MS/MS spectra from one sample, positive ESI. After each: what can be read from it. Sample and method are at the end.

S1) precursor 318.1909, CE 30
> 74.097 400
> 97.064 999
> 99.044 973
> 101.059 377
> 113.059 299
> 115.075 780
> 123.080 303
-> Fragments: 115.075 C6H11O2+, 101.059 C5H9O2+, 99.044 C5H7O2+, 97.064 C6H9O+. Tentative composition C15H28NO6+. Confidence 0.87. RT = 28.0 min

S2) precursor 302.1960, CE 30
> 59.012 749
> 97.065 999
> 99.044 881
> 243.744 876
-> Peaks explained: 99.044 C5H7O2+, 97.065 C6H9O+, 59.012 C2H3O2+. Ion formula C15H28NO5+; adduct and structure open. Confidence 0.96. RT = 28.2 min

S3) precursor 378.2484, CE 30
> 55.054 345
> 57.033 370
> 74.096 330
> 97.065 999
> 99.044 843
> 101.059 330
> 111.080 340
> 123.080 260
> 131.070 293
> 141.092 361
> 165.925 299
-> Main product ions: 99.044 C5H7O2+, 97.065 C6H9O+, 57.033 C3H5O+, 55.054 C4H7+. Ion formula C18H36NO7+; adduct and structure open. Confidence 0.98. RT = 28.1 min

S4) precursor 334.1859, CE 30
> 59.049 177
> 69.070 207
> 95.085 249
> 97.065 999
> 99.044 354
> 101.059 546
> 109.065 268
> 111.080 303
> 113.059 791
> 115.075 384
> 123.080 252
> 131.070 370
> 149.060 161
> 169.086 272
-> Fragments: 113.059 C6H9O2+, 101.059 C5H9O2+, 97.065 C6H9O+. Ion C15H28NO7+, likely [M+NH4]+ of C15H24O7; structure open. Confidence 0.90. RT = 28.2 min

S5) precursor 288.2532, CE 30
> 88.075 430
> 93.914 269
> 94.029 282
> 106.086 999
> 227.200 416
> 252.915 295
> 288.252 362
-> Assigned ions: 106.086 C4H12NO2+, 88.075 C4H10NO+. Lauryl diethanolamide, CCCCCCCCCCCC(=O)N(CCO)CCO or a close isomer (C16H33NO3, [M+H]+). Confidence 0.95. RT = 28.3 min.
Chance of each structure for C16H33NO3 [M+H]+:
Lauryl diethanolamide, CCCCCCCCCCCC(=O)N(CCO)CCO (0.15)
other (0.85)

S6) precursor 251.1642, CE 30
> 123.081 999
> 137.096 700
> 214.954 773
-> Assigned ions: 137.096 C9H13O+, 123.081 C8H11O+. Ion formula C15H23O3+; adduct and structure open. Confidence 0.98. RT = 28.2 min

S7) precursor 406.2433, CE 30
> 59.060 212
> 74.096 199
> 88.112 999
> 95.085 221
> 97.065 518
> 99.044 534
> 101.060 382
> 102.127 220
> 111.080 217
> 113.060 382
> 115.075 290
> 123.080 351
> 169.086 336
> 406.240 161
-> Peaks explained: 101.060 C5H9O2+, 99.044 C5H7O2+, 97.065 C6H9O+. Tentative composition C19H36NO8+. Confidence 0.76. RT = 28.1 min

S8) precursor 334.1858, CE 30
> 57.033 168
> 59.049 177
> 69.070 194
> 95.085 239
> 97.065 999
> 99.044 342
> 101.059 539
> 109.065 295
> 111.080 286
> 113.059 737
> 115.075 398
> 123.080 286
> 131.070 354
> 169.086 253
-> Peaks explained: 113.059 C6H9O2+, 101.059 C5H9O2+, 97.065 C6H9O+. Ion C15H28NO7+, likely [M+NH4]+ of C15H24O7; structure open. Confidence 0.90. RT = 28.1 min

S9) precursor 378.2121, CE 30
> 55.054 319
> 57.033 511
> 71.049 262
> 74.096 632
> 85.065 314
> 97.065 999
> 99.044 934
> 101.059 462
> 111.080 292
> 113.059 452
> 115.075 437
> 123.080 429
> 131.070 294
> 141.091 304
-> Fragments: 99.044 C5H7O2+, 97.065 C6H9O+. Ion formula C17H32NO8+; adduct and structure open. Confidence 0.91. RT = 28.3 min

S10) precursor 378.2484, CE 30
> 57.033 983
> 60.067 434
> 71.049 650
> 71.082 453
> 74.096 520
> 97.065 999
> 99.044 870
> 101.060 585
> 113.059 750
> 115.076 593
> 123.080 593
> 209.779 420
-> Main product ions: 99.044 C5H7O2+, 97.065 C6H9O+, 57.033 C3H5O+. Ion formula C18H36NO7+; adduct and structure open. Confidence 0.99. RT = 28.0 min

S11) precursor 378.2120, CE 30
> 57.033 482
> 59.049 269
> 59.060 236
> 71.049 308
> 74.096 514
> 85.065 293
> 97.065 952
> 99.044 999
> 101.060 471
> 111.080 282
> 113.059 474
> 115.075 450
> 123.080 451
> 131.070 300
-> Fragment formulas: 123.080 C8H11O+, 113.059 C6H9O2+, 101.060 C5H9O2+, 99.044 C5H7O2+, 97.065 C6H9O+, 57.033 C3H5O+. Ion formula C17H32NO8+; adduct and structure open. Confidence 0.91. RT = 28.1 min

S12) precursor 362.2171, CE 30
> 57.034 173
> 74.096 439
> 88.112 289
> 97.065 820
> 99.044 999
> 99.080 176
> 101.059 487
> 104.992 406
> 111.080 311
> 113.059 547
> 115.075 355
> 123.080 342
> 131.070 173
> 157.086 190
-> Assigned ions: 113.059 C6H9O2+, 101.059 C5H9O2+, 99.044 C5H7O2+, 97.065 C6H9O+. Ion formula C17H32NO7+; adduct and structure open. Confidence 0.98. RT = 28.3 min

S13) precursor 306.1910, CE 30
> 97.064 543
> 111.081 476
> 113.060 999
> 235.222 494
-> Fragment formulas: 113.060 C6H9O2+, 111.081 C7H11O+, 97.064 C6H9O+. Ion formula C14H28NO6+; adduct and structure open. Confidence 0.94. RT = 28.3 min

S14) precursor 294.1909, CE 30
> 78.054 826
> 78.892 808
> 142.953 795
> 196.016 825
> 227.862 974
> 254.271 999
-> No annotation. RT = 28.1 min

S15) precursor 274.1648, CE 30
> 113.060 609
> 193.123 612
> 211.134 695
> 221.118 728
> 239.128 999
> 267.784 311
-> Assigned ions: 239.128 C13H19O4+, 221.118 C13H17O3+. Ion C13H24NO5+, likely [M+NH4]+ of C13H20O5; structure open. Confidence 0.98. RT = 28.1 min

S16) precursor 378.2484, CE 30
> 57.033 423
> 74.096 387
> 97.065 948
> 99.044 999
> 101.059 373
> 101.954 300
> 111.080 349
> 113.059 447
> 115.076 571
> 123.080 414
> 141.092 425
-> Main product ions: 99.044 C5H7O2+, 97.065 C6H9O+. Ion formula C18H36NO7+; adduct and structure open. Confidence 0.90. RT = 28.3 min

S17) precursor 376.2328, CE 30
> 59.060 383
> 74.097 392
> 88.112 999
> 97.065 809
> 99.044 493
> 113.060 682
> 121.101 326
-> Assigned ions: 113.060 C6H9O2+, 99.044 C5H7O2+, 97.065 C6H9O+, 88.112 C5H14N+. Tentative composition C18H34NO7+. Confidence 0.67. RT = 28.2 min

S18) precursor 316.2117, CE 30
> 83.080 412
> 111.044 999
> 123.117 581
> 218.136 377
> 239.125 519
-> Assigned ions: 123.117 C9H15+, 111.044 C6H7O2+. Ion formula C16H30NO5+; adduct and structure open. Confidence 0.96. RT = 28.4 min

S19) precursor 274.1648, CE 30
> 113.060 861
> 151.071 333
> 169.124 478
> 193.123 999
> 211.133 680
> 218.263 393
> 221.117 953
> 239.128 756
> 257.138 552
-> Fragments: 221.117 C13H17O3+, 211.133 C12H19O3+, 193.123 C12H17O2+, 113.060 C6H9O2+. Ion C13H24NO5+, likely [M+NH4]+ of C13H20O5; structure open. Confidence 0.97. RT = 28.2 min

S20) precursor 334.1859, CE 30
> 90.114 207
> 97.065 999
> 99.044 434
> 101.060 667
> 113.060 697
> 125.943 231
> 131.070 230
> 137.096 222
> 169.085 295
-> Fragment formulas: 113.060 C6H9O2+, 101.060 C5H9O2+, 97.065 C6H9O+. Ion formula C15H28NO7+; adduct and structure open. Confidence 0.97. RT = 28.4 min

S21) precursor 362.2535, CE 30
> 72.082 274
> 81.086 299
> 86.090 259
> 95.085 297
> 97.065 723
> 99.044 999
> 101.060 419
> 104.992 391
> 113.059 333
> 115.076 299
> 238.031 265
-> Ion formula C18H36NO6+; adduct and structure open. Confidence 0.92. RT = 28.2 min

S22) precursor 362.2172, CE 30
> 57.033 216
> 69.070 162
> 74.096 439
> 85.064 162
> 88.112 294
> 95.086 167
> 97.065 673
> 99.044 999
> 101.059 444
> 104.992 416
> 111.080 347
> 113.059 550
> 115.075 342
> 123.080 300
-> Main product ions: 113.059 C6H9O2+, 99.044 C5H7O2+, 97.065 C6H9O+. Ion formula C17H32NO7+; adduct and structure open. Confidence 0.98. RT = 28.2 min

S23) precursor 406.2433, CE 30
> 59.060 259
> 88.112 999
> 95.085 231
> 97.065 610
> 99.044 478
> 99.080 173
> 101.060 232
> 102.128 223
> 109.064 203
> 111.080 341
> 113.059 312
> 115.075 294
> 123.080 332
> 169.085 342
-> Assigned ions: 169.085 C9H13O3+, 123.080 C8H11O+, 113.059 C6H9O2+, 111.080 C7H11O+, 99.044 C5H7O2+, 97.065 C6H9O+. Tentative composition C19H36NO8+. Confidence 0.76. RT = 28.3 min

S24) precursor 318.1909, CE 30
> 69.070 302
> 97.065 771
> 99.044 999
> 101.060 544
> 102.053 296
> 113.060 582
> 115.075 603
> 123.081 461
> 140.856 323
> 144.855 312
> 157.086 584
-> Main product ions: 157.086 C8H13O3+, 115.075 C6H11O2+, 99.044 C5H7O2+, 97.065 C6H9O+. Tentative composition C15H28NO6+. Confidence 0.87. RT = 28.3 min

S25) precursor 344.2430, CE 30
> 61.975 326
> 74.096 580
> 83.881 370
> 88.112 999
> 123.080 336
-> Assigned ions: 123.080 C8H11O+, 88.112 C5H14N+, 74.096 C4H12N+. Ion formula C18H34NO5+; adduct and structure open. Confidence 0.90. RT = 28.4 min

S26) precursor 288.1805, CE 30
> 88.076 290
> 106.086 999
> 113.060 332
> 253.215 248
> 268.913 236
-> Peaks explained: 113.060 C6H9O2+, 106.086 C4H12NO2+, 88.076 C4H10NO+. Ion formula C14H26NO5+; adduct and structure open. Confidence 0.94. RT = 28.3 min

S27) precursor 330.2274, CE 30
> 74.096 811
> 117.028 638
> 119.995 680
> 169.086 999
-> Fragments: 169.086 C9H13O3+, 74.096 C4H12N+. Ion formula C17H32NO5+; adduct and structure open. Confidence 0.99. RT = 28.0 min

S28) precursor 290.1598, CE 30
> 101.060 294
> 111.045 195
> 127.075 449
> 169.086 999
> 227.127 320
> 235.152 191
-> Peaks explained: 227.127 C12H19O4+, 169.086 C9H13O3+, 127.075 C7H11O2+, 111.045 C6H7O2+, 101.060 C5H9O2+. Ion formula C13H24NO6+; adduct and structure open. Confidence 0.95. RT = 28.3 min

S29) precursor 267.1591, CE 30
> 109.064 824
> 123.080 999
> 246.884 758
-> Main product ions: 123.080 C8H11O+, 109.064 C7H9O+. Ion formula C15H23O4+; adduct and structure open. Confidence 0.99. RT = 28.1 min

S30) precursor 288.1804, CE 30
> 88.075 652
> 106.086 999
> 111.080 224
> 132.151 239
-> Fragment formulas: 111.080 C7H11O+, 106.086 C4H12NO2+, 88.075 C4H10NO+. Ion formula C14H26NO5+; adduct and structure open. Confidence 0.92. RT = 28.0 min

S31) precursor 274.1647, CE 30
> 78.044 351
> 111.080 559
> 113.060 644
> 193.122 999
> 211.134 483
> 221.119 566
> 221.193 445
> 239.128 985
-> Fragment formulas: 239.128 C13H19O4+, 193.122 C12H17O2+. Ion C13H24NO5+, likely [M+NH4]+ of C13H20O5; structure open. Confidence 0.96. RT = 28.3 min

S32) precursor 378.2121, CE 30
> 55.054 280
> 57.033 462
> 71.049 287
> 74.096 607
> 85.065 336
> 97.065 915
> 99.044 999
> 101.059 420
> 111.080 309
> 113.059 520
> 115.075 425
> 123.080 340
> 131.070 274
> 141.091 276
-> Peaks explained: 113.059 C6H9O2+, 99.044 C5H7O2+, 97.065 C6H9O+. Ion formula C17H32NO8+; adduct and structure open. Confidence 0.91. RT = 28.4 min

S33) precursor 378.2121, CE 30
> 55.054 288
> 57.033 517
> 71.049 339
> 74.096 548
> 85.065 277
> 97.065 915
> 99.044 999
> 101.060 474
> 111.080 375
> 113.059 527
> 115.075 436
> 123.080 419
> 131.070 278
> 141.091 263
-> Fragments: 113.059 C6H9O2+, 99.044 C5H7O2+, 97.065 C6H9O+. Ion formula C17H32NO8+; adduct and structure open. Confidence 0.91. RT = 28.2 min

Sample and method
Source: Caenorhabditis elegans
Instrument: Thermo Orbitrap ID-X Tribrid
Study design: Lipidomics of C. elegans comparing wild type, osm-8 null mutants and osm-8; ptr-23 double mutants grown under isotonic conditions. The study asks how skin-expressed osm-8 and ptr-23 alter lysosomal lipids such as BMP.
Material: whole worms (day 1 adults)
Time: day 1 adult
Method: positive mode lipidomics, C18
Medium: NGM plates with OP50, 51 mM NaCl
Genotype: osm-8(dr170) mutant
Study: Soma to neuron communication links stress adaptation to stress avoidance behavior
